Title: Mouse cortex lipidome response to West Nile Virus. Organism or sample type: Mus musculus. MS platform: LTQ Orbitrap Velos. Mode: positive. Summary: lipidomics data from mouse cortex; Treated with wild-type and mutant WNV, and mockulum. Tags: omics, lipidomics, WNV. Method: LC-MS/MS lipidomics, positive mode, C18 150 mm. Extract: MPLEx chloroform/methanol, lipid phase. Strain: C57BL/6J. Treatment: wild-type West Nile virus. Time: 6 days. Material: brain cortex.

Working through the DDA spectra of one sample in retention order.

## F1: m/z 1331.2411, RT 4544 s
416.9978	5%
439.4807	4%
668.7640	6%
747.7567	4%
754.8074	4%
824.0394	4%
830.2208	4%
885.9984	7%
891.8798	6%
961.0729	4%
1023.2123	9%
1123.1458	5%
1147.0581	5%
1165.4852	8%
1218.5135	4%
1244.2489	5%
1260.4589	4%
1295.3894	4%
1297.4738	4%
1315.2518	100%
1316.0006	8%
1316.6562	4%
No confident match or formula.

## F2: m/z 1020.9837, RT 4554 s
95.0853	16% C7H11+
97.1011	11% C7H13+
109.1009	11% C8H13+
111.1166	5% C8H15+
123.1164	9% C9H15+
267.2663	4%
323.3281	3%
397.3680	4%
663.6271	100% C43H83O4+
719.6893	34% C47H91O4+
triacylglycerol; TG 62:0; C65H126O6; [M+NH4]+. Only the total of carbons and double bonds is known.

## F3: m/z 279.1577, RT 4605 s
95.0853	37% C7H11+
109.1010	36% C8H13+
123.0798	21% C8H11O+
123.1160	22% C9H15+
135.1159	20% C10H15+
137.0962	20% C9H13O+
139.1109	10% C9H15O+
149.0228	100% C8H5O3+
149.1309	9%
159.1172	12% C12H15+
181.8448	10%
201.0443	12%
201.1008	10%
207.9641	11%
215.8464	12%
219.0551	14%
242.1937	13%
243.2102	17%
261.1680	13%
261.2192	30%
262.2244	33%
266.9568	10%
Likely formula C16H22O4 ([M+H]+, ion C16H23O4+). Likely class: Benzene and substituted derivatives. Estimated probability 0.93.
Ranked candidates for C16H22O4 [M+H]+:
  Dibutyl phthalate, CCCCOC(=O)c1ccccc1C(=O)OCCCC 0.30
  Diisobutyl phthalate, CC(C)COC(=O)c1ccccc1C(=O)OCC(C)C 0.11
  MEHP, CCCCC(CC)COC(=O)c1ccccc1C(=O)O 0.05
  other 0.54

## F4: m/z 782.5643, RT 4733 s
95.0852	3%
124.9993	5%
146.9812	45% C2H5NaO4P+
184.0726	100%
264.2678	8% C18H34N+
577.5179	10%
599.4988	5% C37H68NaO4+
Ion formula C42H82NNaO8P+; adduct and structure open. Likely class: Glycerophospholipids. Estimated probability 0.97.

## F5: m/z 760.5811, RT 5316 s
183.9913	100% C7H5O4P+•
281.0522	6%
431.2081	4%
505.1153	10%
700.5682	4%
742.6436	6%
743.7024	4%
Ion formula C42H83NO8P+; adduct and structure open. Likely class: Glycerophospholipids. Estimated probability 0.94.

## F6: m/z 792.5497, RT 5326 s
341.2351	3%
612.5298	3%
650.5743	4%
651.5320	100% C43H71O4+
749.5598	11%
774.4785	9%
Fragments are those of a phosphatidylethanolamine. Mass fits PE 40:6, C45H78NO8P, as [M+H]+. Only the total of carbons and double bonds is known.
